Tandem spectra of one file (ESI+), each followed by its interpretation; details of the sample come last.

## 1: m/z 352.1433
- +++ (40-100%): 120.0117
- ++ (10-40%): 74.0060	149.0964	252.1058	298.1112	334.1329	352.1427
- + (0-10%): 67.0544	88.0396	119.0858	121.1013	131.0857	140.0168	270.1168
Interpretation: C14H26NO7S+; most likely C14H25NO7S as [M+H]+. No structure assigned. Likely class: Carboxylic acids and derivatives. Confidence 0.92. Observed at 3.9 min.
Peak formulas, by exact mass: 352.1427 = C14H26NO7S+ precursor | 334.1329 = C14H24NO6S+ (loss of H2O) | 298.1112 = C14H20NO4S+ (loss of 3 H2O) | 270.1168 = C13H20NO3S+ (loss of CH6O4) | 252.1058 = C13H18NO2S+ (loss of CH8O5) | 149.0964 = C10H13O+ | 140.0168 = C6H6NOS+ | 131.0857 = C10H11+ | 121.1013 = C9H13+ | 120.0117 = C3H6NO2S+ | 119.0858 = C9H11+ | 88.0396 = C3H6NO2+ | 74.0060 = C2H4NS+ | 67.0544 = C5H7+
Candidates for C14H25NO7S [M+H]+, with the chance of each: NC(CSC(CCCCCCCC(=O)O)C(O)C(=O)O)C(=O)O (in silico) (0.08) | NC(CSC(C(=O)O)C(O)CCCCCCCC(=O)O)C(=O)O (in silico) (0.03) | something else (0.89)

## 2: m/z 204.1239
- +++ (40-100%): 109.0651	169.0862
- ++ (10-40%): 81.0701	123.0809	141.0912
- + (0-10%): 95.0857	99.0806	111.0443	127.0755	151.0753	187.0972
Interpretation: Ion formula C9H18NO4+; adduct and structure open. Likely class: Lactones. Confidence 1.00. Observed at 3.8 min.
Peak formulas, by exact mass: 187.0972 = C9H15O4+ (loss of NH3) | 169.0862 = C9H13O3+ (loss of H2O + NH3) | 141.0912 = C8H13O2+ (loss of CH5NO2) | 127.0755 = C7H11O2+ (loss of C2H7NO2) | 123.0809 = C8H11O+ (loss of CH7NO3) | 111.0443 = C6H7O2+ (loss of C3H11NO2) | 109.0651 = C7H9O+ (loss of C2H9NO3) | 99.0806 = C6H11O+ (loss of C3H7NO3) | 81.0701 = C6H9+ (loss of C3H9NO4)

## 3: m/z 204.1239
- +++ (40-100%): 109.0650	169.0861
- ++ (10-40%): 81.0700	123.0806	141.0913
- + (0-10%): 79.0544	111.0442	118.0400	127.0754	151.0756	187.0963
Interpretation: C9H18NO4+; most likely C9H14O4 as [M+NH4]+. No structure assigned. Likely class: Lactones. Confidence 0.98. Observed at 3.7 min.
Peak formulas, by exact mass: 187.0963 = C9H15O4+ (loss of NH3) | 169.0861 = C9H13O3+ (loss of H2O + NH3) | 151.0756 = C9H11O2+ (loss of 2 H2O + NH3) | 141.0913 = C8H13O2+ (loss of CH5NO2) | 127.0754 = C7H11O2+ (loss of C2H7NO2) | 123.0806 = C8H11O+ (loss of CH7NO3) | 111.0442 = C6H7O2+ (loss of C3H11NO2) | 109.0650 = C7H9O+ (loss of C2H9NO3) | 81.0700 = C6H9+ (loss of C3H9NO4)
Candidates for C9H14O4 [M+NH4]+, with the chance of each: 3-(2,2-dimethyl-5-oxooxolan-3-yl)propanoic acid, CC1(C)OC(=O)CC1CCC(=O)O (0.06) | 3-hydroxy-5,5-dimethyl-3-(2-oxopropyl)oxolan-2-one, CC(=O)CC1(O)CC(C)(C)OC1=O (0.04) | something else (0.90)

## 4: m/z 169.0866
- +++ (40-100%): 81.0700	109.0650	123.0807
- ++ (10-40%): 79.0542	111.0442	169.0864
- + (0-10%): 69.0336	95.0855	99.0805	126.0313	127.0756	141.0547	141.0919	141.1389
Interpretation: Ion formula C9H13O3+; adduct and structure open. Confidence 1.00. Observed at 3.8 min.
Peak formulas, by exact mass: 169.0864 = C9H13O3+ precursor | 141.0547 = C7H9O3+ (loss of C2H4) | 127.0756 = C7H11O2+ (loss of C2H2O) | 123.0807 = C8H11O+ (loss of CH2O2) | 111.0442 = C6H7O2+ (loss of C3H6O) | 109.0650 = C7H9O+ (loss of C2H4O2) | 95.0855 = C7H11+ (loss of C2H2O3) | 81.0700 = C6H9+ (loss of C3H4O3) | 79.0542 = C6H7+ (loss of C3H6O3) | 69.0336 = C4H5O+ (loss of C5H8O2)

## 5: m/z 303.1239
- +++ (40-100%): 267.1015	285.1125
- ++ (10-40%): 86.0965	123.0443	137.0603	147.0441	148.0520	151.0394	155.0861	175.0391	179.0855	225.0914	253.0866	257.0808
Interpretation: Level 4: C17H18O5 | [M+H]+. Observed at 3.7 min.
Peak formulas, by exact mass: 285.1125 = C17H17O4+ (loss of H2O) | 267.1015 = C17H15O3+ (loss of 2 H2O) | 257.0808 = C15H13O4+ (loss of C2H6O) | 253.0866 = C16H13O3+ (loss of CH6O2) | 225.0914 = C15H13O2+ (loss of C2H6O3) | 179.0855 = C14H11+ (loss of C3H8O5) | 175.0391 = C10H7O3+ (loss of C7H12O2) | 155.0861 = C12H11+ (loss of C5H8O5) | 151.0394 = C8H7O3+ (loss of C9H12O2) | 148.0520 = C9H8O2+• | 147.0441 = C9H7O2+ (loss of C8H12O3) | 137.0603 = C8H9O2+ (loss of C9H10O3) | 123.0443 = C7H7O2+ (loss of C10H12O3)

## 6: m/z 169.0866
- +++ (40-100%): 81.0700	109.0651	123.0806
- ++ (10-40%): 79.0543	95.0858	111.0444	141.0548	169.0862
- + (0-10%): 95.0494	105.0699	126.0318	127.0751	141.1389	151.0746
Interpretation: Ion formula C9H13O3+; adduct and structure open. Confidence 1.00. Observed at 3.7 min.
Peak formulas, by exact mass: 169.0862 = C9H13O3+ precursor | 141.0548 = C7H9O3+ (loss of C2H4) | 127.0751 = C7H11O2+ (loss of C2H2O) | 123.0806 = C8H11O+ (loss of CH2O2) | 111.0444 = C6H7O2+ (loss of C3H6O) | 109.0651 = C7H9O+ (loss of C2H4O2) | 105.0699 = C8H9+ (loss of CH2O2 + H2O) | 95.0858 = C7H11+ (loss of C2H2O3) | 95.0494 = C6H7O+ (loss of C3H6O2) | 81.0700 = C6H9+ (loss of C3H4O3) | 79.0543 = C6H7+ (loss of C3H6O3)

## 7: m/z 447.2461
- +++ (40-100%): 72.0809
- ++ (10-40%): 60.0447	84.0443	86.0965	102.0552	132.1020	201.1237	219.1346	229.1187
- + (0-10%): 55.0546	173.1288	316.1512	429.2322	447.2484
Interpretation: C19H35N4O8+; most likely C19H34N4O8 as [M+H]+. No structure assigned. Confidence 1.00. Observed at 3.7 min.
Peak formulas, by exact mass: 447.2484 = C19H35N4O8+ precursor | 316.1512 = C13H22N3O6+ (loss of C6H13NO2) | 229.1187 = C10H17N2O4+ | 219.1346 = C9H19N2O4+ | 201.1237 = C9H17N2O3+ | 173.1288 = C8H17N2O2+ | 132.1020 = C6H14NO2+ | 102.0552 = C4H8NO2+ | 86.0965 = C5H12N+ | 84.0443 = C4H6NO+ | 72.0809 = C4H10N+ | 60.0447 = C2H6NO+ | 55.0546 = C4H7+
Candidates for C19H34N4O8 [M+H]+, with the chance of each: CC(C)CC(NC(=O)C(CO)NC(=O)C(CCC(=O)O)NC(=O)C(N)C(C)C)C(=O)O (in silico) (0.19) | something else (0.81)

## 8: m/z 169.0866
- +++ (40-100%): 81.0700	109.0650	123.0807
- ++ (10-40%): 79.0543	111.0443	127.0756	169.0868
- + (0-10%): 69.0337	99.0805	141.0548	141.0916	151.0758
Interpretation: Ion formula C9H13O3+; adduct and structure open. Confidence 1.00. Observed at 3.9 min.
Peak formulas, by exact mass: 169.0868 = C9H13O3+ precursor | 151.0758 = C9H11O2+ (loss of H2O) | 127.0756 = C7H11O2+ (loss of C2H2O) | 123.0807 = C8H11O+ (loss of CH2O2) | 111.0443 = C6H7O2+ (loss of C3H6O) | 109.0650 = C7H9O+ (loss of C2H4O2) | 99.0805 = C6H11O+ (loss of C3H2O2) | 81.0700 = C6H9+ (loss of C3H4O3) | 79.0543 = C6H7+ (loss of C3H6O3) | 69.0337 = C4H5O+ (loss of C5H8O2)

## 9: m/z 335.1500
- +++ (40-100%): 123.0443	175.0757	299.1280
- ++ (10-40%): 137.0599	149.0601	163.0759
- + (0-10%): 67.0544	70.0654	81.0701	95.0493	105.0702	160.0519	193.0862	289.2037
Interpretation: C18H23O6+; most likely C18H22O6 as [M+H]+. No structure assigned. Confidence 0.92. Observed at 3.8 min.
Peak formulas, by exact mass: 299.1280 = C18H19O4+ (loss of 2 H2O) | 193.0862 = C11H13O3+ (loss of C7H10O3) | 175.0757 = C11H11O2+ (loss of C7H12O4) | 163.0759 = C10H11O2+ (loss of C8H12O4) | 149.0601 = C9H9O2+ (loss of C9H14O4) | 137.0599 = C8H9O2+ (loss of C10H14O4) | 123.0443 = C7H7O2+ | 105.0702 = C8H9+ | 95.0493 = C6H7O+ | 81.0701 = C6H9+ | 67.0544 = C5H7+

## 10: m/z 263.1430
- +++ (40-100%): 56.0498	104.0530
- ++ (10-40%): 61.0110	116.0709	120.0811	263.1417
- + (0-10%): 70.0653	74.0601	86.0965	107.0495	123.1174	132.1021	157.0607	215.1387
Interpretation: C11H23N2O3S+; most likely C11H22N2O3S as [M+H]+. No structure assigned. Likely class: Carboxylic acids and derivatives. Confidence 0.97. Observed at 3.7 min.
Peak formulas, by exact mass: 263.1417 = C11H23N2O3S+ precursor | 215.1387 = C10H19N2O3+ (loss of CH4S) | 132.1021 = C6H14NO2+ (loss of C5H9NOS) | 120.0811 = C8H10N+ (loss of C3H13NO3S) | 116.0709 = C5H10NO2+ (loss of C6H13NOS) | 104.0530 = C4H10NS+ (loss of C7H13NO3) | 86.0965 = C5H12N+ (loss of C6H11NO3S) | 74.0601 = C3H8NO+ (loss of C8H15NO2S) | 70.0653 = C4H8N+ (loss of C7H15NO3S) | 61.0110 = C2H5S+ | 56.0498 = C3H6N+
Candidates for C11H22N2O3S [M+H]+, with the chance of each: methionylisoleucine, CCC(C)C(NC(=O)C(N)CCSC)C(=O)O (0.30) | Met-Leu, CSCCC(N)C(=O)NC(CC(C)C)C(=O)O (0.17) | something else (0.53)

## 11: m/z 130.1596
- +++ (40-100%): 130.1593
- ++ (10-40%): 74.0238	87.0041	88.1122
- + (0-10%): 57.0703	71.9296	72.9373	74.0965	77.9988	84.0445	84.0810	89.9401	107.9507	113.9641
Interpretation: Ion formula C8H20N+; adduct and structure open. Likely class: Organonitrogen compounds. Confidence 1.00. Observed at 3.8 min.
Peak formulas, by exact mass: 130.1593 = C8H20N+ precursor | 88.1122 = C5H14N+ (loss of C3H6) | 74.0965 = C4H12N+ (loss of C4H8) | 57.0703 = C4H9+ (loss of C4H11N)

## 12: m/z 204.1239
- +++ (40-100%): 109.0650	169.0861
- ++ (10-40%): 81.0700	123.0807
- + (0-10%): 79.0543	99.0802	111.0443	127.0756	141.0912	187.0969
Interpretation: Ion formula C9H18NO4+; adduct and structure open. Likely class: Lactones. Confidence 1.00. Observed at 3.9 min.
Peak formulas, by exact mass: 187.0969 = C9H15O4+ (loss of NH3) | 169.0861 = C9H13O3+ (loss of H2O + NH3) | 141.0912 = C8H13O2+ (loss of CH5NO2) | 127.0756 = C7H11O2+ (loss of C2H7NO2) | 123.0807 = C8H11O+ (loss of CH7NO3) | 111.0443 = C6H7O2+ (loss of C3H11NO2) | 109.0650 = C7H9O+ (loss of C2H9NO3) | 99.0802 = C6H11O+ (loss of C3H7NO3) | 81.0700 = C6H9+ (loss of C3H9NO4) | 79.0543 = C6H7+ (loss of C3H11NO4)

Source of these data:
Organism or sample type: Mus musculus
MS platform: Q Exactive
Study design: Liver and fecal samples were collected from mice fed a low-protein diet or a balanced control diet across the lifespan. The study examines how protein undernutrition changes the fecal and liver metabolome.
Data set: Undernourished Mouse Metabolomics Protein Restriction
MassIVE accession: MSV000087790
